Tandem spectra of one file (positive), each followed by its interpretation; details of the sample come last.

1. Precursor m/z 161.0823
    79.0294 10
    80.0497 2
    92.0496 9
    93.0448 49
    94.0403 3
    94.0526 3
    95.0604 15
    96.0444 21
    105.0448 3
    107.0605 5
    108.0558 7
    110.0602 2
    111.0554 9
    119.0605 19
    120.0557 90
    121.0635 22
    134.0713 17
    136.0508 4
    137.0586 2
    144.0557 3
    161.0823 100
Fragments: 134.0713 C7H8N3+, 120.0557 C6H6N3+, 119.0605 C7H7N2+, 95.0604 C5H7N2+, 93.0448 C5H5N2+, 79.0294 C4H3N2+. Ion formula C8H9N4+; adduct and structure open. It comes off at 0.4 min.

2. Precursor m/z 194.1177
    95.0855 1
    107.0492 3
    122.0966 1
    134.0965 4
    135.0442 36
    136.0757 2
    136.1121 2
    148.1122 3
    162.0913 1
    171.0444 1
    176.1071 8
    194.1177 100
Fragments: 176.1071 C11H14NO+, 135.0442 C8H7O2+, 134.0965 C9H12N+. Likely formula C11H15NO2 ([M+H]+, ion C11H16NO2+). It comes off at 0.7 min.
Candidates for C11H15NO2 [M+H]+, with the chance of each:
2-phenyl-2-(propylamino)acetic acid, CCCNC(C(=O)O)c1ccccc1 (0.13)
2-phenyl-2-(trimethylazaniumyl)acetate, C[N+](C)(C)C(C(=O)[O-])c1ccccc1 (0.07)
not listed (0.80)

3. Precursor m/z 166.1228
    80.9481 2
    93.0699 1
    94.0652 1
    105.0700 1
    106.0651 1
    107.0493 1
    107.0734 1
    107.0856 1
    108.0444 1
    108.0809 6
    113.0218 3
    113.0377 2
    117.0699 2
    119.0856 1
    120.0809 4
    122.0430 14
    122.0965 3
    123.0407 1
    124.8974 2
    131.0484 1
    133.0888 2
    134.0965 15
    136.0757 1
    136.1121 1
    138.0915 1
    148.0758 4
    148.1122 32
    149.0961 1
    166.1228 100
Assigned ions: 148.1122 C10H14N+, 134.0965 C9H12N+, 108.0809 C7H10N+. Ion formula C10H16NO+; adduct and structure open. It comes off at 0.7 min.

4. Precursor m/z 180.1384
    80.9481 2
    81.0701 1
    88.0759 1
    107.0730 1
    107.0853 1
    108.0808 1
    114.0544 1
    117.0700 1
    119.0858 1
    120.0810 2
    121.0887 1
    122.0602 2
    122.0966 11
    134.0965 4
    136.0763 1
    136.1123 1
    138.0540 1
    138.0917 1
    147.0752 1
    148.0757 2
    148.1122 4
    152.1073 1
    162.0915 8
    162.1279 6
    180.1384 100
Peaks explained: 162.1279 C11H16N+, 148.1122 C10H14N+, 134.0965 C9H12N+, 122.0966 C8H12N+, 122.0602 C7H8NO+, 120.0810 C8H10N+. Ion formula C11H18NO+; adduct and structure open. It comes off at 0.7 min.

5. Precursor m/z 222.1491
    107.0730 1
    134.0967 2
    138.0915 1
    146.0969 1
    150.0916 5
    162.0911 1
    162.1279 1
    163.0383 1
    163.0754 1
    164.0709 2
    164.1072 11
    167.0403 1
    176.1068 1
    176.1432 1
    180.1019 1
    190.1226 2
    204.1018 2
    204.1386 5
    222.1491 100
Peaks explained: 164.1072 C10H14NO+, 150.0916 C9H12NO+. Ion formula C13H20NO2+; adduct and structure open. It comes off at 0.7 min.

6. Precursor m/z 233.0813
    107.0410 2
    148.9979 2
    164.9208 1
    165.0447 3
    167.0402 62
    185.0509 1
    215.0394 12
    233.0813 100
Not annotated. It comes off at 0.8 min.

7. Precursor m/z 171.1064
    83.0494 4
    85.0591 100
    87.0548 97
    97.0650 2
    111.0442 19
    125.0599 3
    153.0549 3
No annotation. It comes off at 0.8 min.

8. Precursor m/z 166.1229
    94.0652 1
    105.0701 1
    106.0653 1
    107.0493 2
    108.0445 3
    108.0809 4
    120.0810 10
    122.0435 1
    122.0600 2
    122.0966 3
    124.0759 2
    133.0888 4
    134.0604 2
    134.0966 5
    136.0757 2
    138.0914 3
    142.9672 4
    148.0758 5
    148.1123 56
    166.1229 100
Assigned ions: 148.1123 C10H14N+, 120.0810 C8H10N+. Ion formula C10H16NO+; adduct and structure open. It comes off at 1.1 min.

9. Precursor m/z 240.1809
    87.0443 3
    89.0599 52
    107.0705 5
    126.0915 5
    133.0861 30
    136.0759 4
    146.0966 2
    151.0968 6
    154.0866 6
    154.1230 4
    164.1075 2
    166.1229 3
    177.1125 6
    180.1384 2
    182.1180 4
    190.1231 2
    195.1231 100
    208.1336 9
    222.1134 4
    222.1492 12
Assigned ions: 195.1231 C8H19O5+, 177.1125 C8H17O4+, 89.0599 C4H9O2+. Likely formula C10H22O5 ([M+NH4]+, ion C10H26NO5+). Class: Organooxygen compounds. It comes off at 1.2 min.
Candidates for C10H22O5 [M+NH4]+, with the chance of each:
3,6,9,12-Tetraoxatetradecan-1-ol, CCOCCOCCOCCOCCO (0.43)
not listed (0.57)

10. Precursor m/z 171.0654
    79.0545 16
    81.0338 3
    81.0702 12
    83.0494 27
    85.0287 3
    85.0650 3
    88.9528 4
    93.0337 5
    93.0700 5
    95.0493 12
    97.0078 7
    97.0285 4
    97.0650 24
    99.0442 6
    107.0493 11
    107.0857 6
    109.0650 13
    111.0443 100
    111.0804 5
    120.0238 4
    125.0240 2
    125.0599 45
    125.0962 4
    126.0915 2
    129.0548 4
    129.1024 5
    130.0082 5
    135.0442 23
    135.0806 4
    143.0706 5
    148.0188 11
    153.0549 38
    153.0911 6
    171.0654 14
Assigned ions: 153.0549 C8H9O3+, 135.0442 C8H7O2+, 125.0599 C7H9O2+, 111.0443 C6H7O2+, 97.0650 C6H9O+, 83.0494 C5H7O+. Ion formula C8H11O4+; adduct and structure open. It comes off at 1.2 min.

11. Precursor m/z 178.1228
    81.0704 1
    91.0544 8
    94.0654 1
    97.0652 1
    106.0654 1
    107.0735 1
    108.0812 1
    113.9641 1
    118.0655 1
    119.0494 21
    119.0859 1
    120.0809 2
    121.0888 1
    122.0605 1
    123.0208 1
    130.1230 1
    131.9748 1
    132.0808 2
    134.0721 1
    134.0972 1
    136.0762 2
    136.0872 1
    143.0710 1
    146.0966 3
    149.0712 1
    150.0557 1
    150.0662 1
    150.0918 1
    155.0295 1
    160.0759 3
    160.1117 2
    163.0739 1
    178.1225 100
Fragment formulas: 146.0966 C10H12N+, 120.0809 C8H10N+, 119.0494 C8H7O+, 91.0544 C7H7+. Ion formula C11H16NO+; adduct and structure open. It comes off at 1.2 min.

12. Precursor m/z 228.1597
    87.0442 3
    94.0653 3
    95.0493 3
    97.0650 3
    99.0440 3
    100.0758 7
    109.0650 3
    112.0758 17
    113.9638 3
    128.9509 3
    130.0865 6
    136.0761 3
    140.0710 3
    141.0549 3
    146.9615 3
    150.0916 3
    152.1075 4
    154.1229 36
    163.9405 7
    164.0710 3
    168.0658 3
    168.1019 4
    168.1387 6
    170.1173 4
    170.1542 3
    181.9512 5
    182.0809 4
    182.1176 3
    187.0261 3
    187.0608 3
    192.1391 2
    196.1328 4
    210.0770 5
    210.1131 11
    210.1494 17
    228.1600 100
Assigned ions: 210.1494 C12H20NO2+, 154.1229 C9H16NO+, 112.0758 C6H10NO+, 100.0758 C5H10NO+. Ion formula C12H22NO3+; adduct and structure open. It comes off at 1.4 min.

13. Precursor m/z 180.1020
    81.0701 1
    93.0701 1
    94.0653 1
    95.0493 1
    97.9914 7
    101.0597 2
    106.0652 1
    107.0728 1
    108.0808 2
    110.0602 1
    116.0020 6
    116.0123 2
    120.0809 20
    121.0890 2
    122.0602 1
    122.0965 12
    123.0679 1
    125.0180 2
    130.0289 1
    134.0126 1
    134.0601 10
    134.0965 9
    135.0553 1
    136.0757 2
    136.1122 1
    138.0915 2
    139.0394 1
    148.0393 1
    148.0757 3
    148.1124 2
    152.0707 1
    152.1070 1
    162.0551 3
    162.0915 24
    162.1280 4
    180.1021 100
Fragments: 162.0915 C10H12NO+, 120.0809 C8H10N+. Ion formula C10H14NO2+; adduct and structure open. It comes off at 1.5 min.

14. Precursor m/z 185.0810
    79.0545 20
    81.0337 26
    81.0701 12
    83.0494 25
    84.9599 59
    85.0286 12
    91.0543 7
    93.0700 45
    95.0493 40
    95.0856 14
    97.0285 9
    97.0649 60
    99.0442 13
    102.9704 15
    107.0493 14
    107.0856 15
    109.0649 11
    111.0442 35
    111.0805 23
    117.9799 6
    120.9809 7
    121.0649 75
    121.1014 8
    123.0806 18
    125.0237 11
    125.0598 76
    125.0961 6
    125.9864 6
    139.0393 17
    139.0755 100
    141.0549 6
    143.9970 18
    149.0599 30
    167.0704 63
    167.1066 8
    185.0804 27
Fragment formulas: 167.0704 C9H11O3+, 139.0755 C8H11O2+, 125.0598 C7H9O2+, 121.0649 C8H9O+, 97.0649 C6H9O+, 93.0700 C7H9+. Likely formula C9H12O4 ([M+H]+, ion C9H13O4+). It comes off at 1.6 min.

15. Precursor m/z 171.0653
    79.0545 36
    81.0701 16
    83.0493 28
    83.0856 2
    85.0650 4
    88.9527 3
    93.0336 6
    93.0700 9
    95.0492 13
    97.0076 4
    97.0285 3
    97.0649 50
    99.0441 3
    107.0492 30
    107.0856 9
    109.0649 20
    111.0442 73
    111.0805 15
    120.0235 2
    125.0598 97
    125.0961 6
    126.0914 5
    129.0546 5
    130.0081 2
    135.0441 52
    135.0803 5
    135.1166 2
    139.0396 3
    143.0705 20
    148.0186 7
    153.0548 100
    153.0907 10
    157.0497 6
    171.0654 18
Fragment formulas: 153.0548 C8H9O3+, 135.0441 C8H7O2+, 125.0598 C7H9O2+, 111.0442 C6H7O2+, 97.0649 C6H9O+, 79.0545 C6H7+. Ion formula C8H11O4+; adduct and structure open. It comes off at 1.8 min.

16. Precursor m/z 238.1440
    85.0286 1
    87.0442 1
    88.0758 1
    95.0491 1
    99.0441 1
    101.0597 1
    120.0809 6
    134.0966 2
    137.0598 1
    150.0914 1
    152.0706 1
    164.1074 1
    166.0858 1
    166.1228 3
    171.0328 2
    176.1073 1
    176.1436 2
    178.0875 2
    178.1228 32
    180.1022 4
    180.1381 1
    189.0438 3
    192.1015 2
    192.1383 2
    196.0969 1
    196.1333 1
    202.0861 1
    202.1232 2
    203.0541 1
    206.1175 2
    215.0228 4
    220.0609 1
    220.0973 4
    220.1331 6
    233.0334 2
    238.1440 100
Fragments: 220.1331 C13H18NO2+, 180.1022 C10H14NO2+, 178.1228 C11H16NO+, 120.0809 C8H10N+. Ion formula C13H20NO3+; adduct and structure open. It comes off at 2.0 min.

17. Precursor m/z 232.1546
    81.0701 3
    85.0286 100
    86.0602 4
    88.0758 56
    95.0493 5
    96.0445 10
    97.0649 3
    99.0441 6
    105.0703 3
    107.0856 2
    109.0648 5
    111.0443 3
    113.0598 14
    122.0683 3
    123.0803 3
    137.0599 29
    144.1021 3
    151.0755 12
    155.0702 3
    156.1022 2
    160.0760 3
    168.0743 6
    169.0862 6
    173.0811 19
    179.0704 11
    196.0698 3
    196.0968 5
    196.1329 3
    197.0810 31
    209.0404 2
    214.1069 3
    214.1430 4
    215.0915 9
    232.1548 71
Assigned ions: 173.0811 C8H13O4+, 151.0755 C9H11O2+, 137.0599 C8H9O2+, 113.0598 C6H9O2+, 88.0758 C4H10NO+, 85.0286 C4H5O2+. Lipid: CAR 4:0 (C11H21NO4, [M+H]+). It comes off at 2.1 min.

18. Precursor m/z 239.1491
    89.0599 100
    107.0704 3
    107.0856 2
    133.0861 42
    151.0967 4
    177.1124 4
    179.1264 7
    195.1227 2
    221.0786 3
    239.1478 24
Ion formula C10H23O6+; adduct and structure open. Class: Organooxygen compounds. Possibly formed in the source. It comes off at 2.2 min.

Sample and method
Source given for the study: environmental samples
Acquired on: Q Exactive
Material: aerosol filter extract
Data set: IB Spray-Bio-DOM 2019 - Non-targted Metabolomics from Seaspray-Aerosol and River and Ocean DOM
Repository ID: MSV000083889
